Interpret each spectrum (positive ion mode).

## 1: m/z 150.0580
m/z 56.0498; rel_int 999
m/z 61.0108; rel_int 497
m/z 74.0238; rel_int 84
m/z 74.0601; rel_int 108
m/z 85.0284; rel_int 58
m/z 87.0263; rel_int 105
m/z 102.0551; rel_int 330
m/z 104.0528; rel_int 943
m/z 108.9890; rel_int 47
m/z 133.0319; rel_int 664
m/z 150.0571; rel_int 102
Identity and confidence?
Neutral formula C5H11NO2S ([M+H]+); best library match Methionine, SMILES CSCCC(N)C(=O)O. (Carboxylic acids and derivatives). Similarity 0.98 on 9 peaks. RT 8.9 min. Collision energy 40.
Annotated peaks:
  56.0498 C3H6N+ (loss of C2H6O2S)
  61.0108 C2H5S+ (loss of C3H7NO2)
  74.0238 C2H4NO2+ (loss of C3H8S)
  74.0601 C3H8NO+ (loss of C2H4OS)
  85.0284 C4H5O2+ (loss of CH7NS)
  87.0263 C4H7S+ (loss of CH5NO2)
  102.0551 C4H8NO2+ (loss of CH4S)
  104.0528 C4H10NS+ (loss of CH2O2)
  133.0319 C5H9O2S+ (loss of NH3)
  150.0571 C5H12NO2S+ (precursor)

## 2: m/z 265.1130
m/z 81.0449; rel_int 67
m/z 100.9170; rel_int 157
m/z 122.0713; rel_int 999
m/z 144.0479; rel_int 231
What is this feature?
Composition C12H17N4OS+; not identified further. Likely class: Diazines. (p = 1.00). RT 8.9 min. Collision energy 40.
Annotated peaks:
  81.0449 C4H5N2+ (loss of C8H12N2OS)
  122.0713 C6H8N3+ (loss of C6H9NOS)
  144.0479 C6H10NOS+ (loss of C6H7N3)

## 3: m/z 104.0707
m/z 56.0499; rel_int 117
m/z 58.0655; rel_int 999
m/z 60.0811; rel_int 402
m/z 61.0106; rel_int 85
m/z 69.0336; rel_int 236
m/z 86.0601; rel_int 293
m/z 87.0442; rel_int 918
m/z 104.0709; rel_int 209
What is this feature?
Likely formula C4H9NO2 ([M+H]+, ion C4H10NO2+). (p = 0.88). RT 9.0 min. Collision energy 40.
Annotated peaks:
  56.0499 C3H6N+ (loss of CH4O2)
  58.0655 C3H8N+ (loss of CH2O2)
  60.0811 C3H10N+ (loss of CO2)
  69.0336 C4H5O+ (loss of H2O + NH3)
  86.0601 C4H8NO+ (loss of H2O)
  87.0442 C4H7O2+ (loss of NH3)
  104.0709 C4H10NO2+ (precursor)

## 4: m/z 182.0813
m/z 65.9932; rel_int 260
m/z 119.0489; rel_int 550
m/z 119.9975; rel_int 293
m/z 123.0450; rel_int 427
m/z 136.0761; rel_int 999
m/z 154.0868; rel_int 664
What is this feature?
Likely formula C9H11NO3 ([M+H]+, ion C9H12NO3+). (p = 0.95). RT 9.0 min. Collision energy 40.
Ranked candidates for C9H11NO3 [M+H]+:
  o-Tyrosine, NC(Cc1ccccc1O)C(=O)O, p=0.30
  3-Hydroxyphenylalanine, NC(Cc1cccc(O)c1)C(=O)O, p=0.04
  Tyrosine, NC(Cc1ccc(O)cc1)C(=O)O, p=0.04
  something else, p=0.62
Annotated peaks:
  119.0489 C8H7O+ (loss of CH5NO2)
  123.0450 C7H7O2+ (loss of C2H5NO)
  136.0761 C8H10NO+ (loss of CH2O2)
  154.0868 C8H12NO2+ (loss of CO)

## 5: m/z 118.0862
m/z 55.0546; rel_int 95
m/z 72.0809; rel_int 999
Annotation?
Composition C5H12NO2+; not identified further. Likely class: Carboxylic acids and derivatives. (p = 1.00). RT 9.0 min. Collision energy 40.
Annotated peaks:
  55.0546 C4H7+ (loss of CH5NO2)
  72.0809 C4H10N+ (loss of CH2O2)

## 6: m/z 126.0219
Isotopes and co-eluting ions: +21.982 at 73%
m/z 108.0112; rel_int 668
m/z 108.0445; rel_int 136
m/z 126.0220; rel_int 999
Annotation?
Best structure, with high confidence: Taurine, NCCS(=O)(=O)O (C2H7NO3S, [M+H]+). Likely class: Organic sulfonic acids and derivatives. (p = 0.91). RT 9.1 min. Collision energy 40.
Ranked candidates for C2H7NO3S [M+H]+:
  Taurine, NCCS(=O)(=O)O, p=0.91
  something else, p=0.09
Annotated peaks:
  108.0112 C2H6NO2S+ (loss of H2O)
  126.0220 C2H8NO3S+ (precursor)

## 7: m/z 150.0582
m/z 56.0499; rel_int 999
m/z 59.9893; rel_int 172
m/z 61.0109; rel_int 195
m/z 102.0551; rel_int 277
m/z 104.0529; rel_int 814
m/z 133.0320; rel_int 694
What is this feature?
Methionine, C5H11NO2S, [M+H]+, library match (level 2). SMILES CSCCC(N)C(=O)O. (Organic acids and derivatives / Carboxylic acids and derivatives). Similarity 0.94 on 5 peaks. RT 9.1 min. Collision energy 40.
Annotated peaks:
  56.0499 C3H6N+ (loss of C2H6O2S)
  61.0109 C2H5S+ (loss of C3H7NO2)
  102.0551 C4H8NO2+ (loss of CH4S)
  104.0529 C4H10NS+ (loss of CH2O2)
  133.0320 C5H9O2S+ (loss of NH3)

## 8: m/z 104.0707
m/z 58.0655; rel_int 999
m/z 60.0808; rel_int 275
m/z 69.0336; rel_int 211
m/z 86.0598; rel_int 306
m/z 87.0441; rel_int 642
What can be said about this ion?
Likely formula C4H9NO2 ([M+H]+, ion C4H10NO2+). (p = 0.88). RT 9.2 min. Collision energy 40.
Annotated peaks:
  58.0655 C3H8N+ (loss of CH2O2)
  60.0808 C3H10N+ (loss of CO2)
  69.0336 C4H5O+ (loss of H2O + NH3)
  86.0598 C4H8NO+ (loss of H2O)
  87.0441 C4H7O2+ (loss of NH3)

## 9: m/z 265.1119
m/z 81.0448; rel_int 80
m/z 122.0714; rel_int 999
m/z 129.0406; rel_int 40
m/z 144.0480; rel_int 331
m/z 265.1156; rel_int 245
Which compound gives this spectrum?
Composition C12H17N4OS+; not identified further. Likely class: Diazines. (p = 1.00). RT 9.3 min. Collision energy 40.
Annotated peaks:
  81.0448 C4H5N2+ (loss of C8H12N2OS)
  122.0714 C6H8N3+ (loss of C6H9NOS)
  144.0480 C6H10NOS+ (loss of C6H7N3)

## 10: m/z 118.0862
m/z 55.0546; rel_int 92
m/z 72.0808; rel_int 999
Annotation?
Composition C5H12NO2+; not identified further. Likely class: Carboxylic acids and derivatives. (p = 1.00). RT 9.4 min. Collision energy 40.
Annotated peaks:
  55.0546 C4H7+ (loss of CH5NO2)
  72.0808 C4H10N+ (loss of CH2O2)

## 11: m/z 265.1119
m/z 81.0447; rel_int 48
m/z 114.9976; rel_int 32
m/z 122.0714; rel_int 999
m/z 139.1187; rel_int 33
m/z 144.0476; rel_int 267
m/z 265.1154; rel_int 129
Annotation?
Composition C12H17N4OS+; not identified further. Likely class: Diazines. (p = 1.00). RT 9.5 min. Collision energy 40.
Annotated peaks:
  81.0447 C4H5N2+ (loss of C8H12N2OS)
  122.0714 C6H8N3+ (loss of C6H9NOS)
  144.0476 C6H10NOS+ (loss of C6H7N3)

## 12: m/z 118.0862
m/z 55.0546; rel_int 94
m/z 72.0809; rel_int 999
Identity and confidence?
Composition C5H12NO2+; not identified further. Likely class: Carboxylic acids and derivatives. (p = 1.00). RT 9.6 min. Collision energy 40.
Annotated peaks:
  55.0546 C4H7+ (loss of CH5NO2)
  72.0809 C4H10N+ (loss of CH2O2)

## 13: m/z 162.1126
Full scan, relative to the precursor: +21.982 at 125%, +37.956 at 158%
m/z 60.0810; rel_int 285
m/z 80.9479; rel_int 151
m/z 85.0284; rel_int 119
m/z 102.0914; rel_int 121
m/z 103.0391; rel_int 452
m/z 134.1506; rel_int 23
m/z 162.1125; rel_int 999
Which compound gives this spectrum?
Composition C7H16NO3+; not identified further. (p = 1.00). RT 9.7 min. Collision energy 40.
Annotated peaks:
  60.0810 C3H10N+ (loss of C4H6O3)
  85.0284 C4H5O2+ (loss of C3H11NO)
  102.0914 C5H12NO+ (loss of C2H4O2)
  103.0391 C4H7O3+ (loss of C3H9N)
  162.1125 C7H16NO3+ (precursor)

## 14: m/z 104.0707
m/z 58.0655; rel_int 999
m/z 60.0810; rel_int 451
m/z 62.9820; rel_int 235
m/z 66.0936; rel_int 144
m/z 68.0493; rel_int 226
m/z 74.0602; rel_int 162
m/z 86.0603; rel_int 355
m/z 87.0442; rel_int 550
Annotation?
Likely formula C4H9NO2 ([M+H]+, ion C4H10NO2+). (p = 0.86). RT 9.7 min. Collision energy 40.
Annotated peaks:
  58.0655 C3H8N+ (loss of CH2O2)
  60.0810 C3H10N+ (loss of CO2)
  68.0493 C4H6N+ (loss of 2 H2O)
  74.0602 C3H8NO+ (loss of CH2O)
  86.0603 C4H8NO+ (loss of H2O)
  87.0442 C4H7O2+ (loss of NH3)

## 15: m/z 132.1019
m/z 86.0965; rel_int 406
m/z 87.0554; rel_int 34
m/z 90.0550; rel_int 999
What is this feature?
Likely formula C6H13NO2 ([M+H]+, ion C6H14NO2+). Likely class: Carboxylic acids and derivatives. (p = 0.98). RT 9.7 min. Collision energy 40.
Annotated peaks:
  86.0965 C5H12N+ (loss of CH2O2)
  90.0550 C3H8NO2+ (loss of C3H6)

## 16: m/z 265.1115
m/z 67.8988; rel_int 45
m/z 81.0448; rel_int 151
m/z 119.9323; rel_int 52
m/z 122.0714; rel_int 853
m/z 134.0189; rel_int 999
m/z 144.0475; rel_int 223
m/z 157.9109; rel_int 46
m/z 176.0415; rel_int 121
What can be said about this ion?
Composition C12H17N4OS+; not identified further. Likely class: Diazines. (p = 1.00). RT 9.7 min. Collision energy 40.
Annotated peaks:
  81.0448 C4H5N2+ (loss of C8H12N2OS)
  122.0714 C6H8N3+ (loss of C6H9NOS)
  134.0189 C8H6S+•
  144.0475 C6H10NOS+ (loss of C6H7N3)

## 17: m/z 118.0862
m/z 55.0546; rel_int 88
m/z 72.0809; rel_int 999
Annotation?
Composition C5H12NO2+; not identified further. Likely class: Carboxylic acids and derivatives. (p = 1.00). RT 9.8 min. Collision energy 40.
Annotated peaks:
  55.0546 C4H7+ (loss of CH5NO2)
  72.0809 C4H10N+ (loss of CH2O2)

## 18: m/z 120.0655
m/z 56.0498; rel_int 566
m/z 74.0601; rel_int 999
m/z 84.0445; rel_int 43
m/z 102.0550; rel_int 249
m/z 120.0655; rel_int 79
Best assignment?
Likely formula C4H9NO3 ([M+H]+, ion C4H10NO3+). Likely class: Carboxylic acids and derivatives. (p = 1.00). RT 10.1 min. Collision energy 40.
Annotated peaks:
  56.0498 C3H6N+ (loss of CH2O2 + H2O)
  74.0601 C3H8NO+ (loss of CH2O2)
  84.0445 C4H6NO+ (loss of 2 H2O)
  102.0550 C4H8NO2+ (loss of H2O)
  120.0655 C4H10NO3+ (precursor)

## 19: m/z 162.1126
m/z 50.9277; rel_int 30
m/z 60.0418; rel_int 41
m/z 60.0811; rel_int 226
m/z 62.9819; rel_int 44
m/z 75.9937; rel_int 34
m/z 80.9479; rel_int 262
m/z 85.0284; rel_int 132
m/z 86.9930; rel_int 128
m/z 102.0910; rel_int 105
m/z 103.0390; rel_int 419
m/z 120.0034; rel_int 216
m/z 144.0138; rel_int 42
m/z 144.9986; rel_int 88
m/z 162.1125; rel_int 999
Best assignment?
Composition C7H16NO3+; not identified further. (p = 0.98). RT 10.1 min. Collision energy 40.
Annotated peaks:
  60.0811 C3H10N+ (loss of C4H6O3)
  85.0284 C4H5O2+ (loss of C3H11NO)
  102.0910 C5H12NO+ (loss of C2H4O2)
  103.0390 C4H7O3+ (loss of C3H9N)
  162.1125 C7H16NO3+ (precursor)

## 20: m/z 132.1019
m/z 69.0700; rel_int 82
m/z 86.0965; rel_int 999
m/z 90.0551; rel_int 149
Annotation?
Likely formula C6H13NO2 ([M+H]+, ion C6H14NO2+). Likely class: Carboxylic acids and derivatives. (p = 0.97). RT 10.1 min. Collision energy 40.
Ranked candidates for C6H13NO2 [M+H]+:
  Leucine, CC(C)CC(N)C(=O)O, p=0.27
  Isoleucine, CCC(C)C(N)C(=O)O, p=0.06
  something else, p=0.67
Annotated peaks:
  69.0700 C5H9+ (loss of CH5NO2)
  86.0965 C5H12N+ (loss of CH2O2)
  90.0551 C3H8NO2+ (loss of C3H6)

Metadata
Species: Mus musculus
Instrument: Thermo Q Exactive Plus Orbitrap
Run details: genotype: wild type; dose: 20 ng/mL; treatment: IL-4; time: 16 hours; material: bone marrow-derived macrophages
Study: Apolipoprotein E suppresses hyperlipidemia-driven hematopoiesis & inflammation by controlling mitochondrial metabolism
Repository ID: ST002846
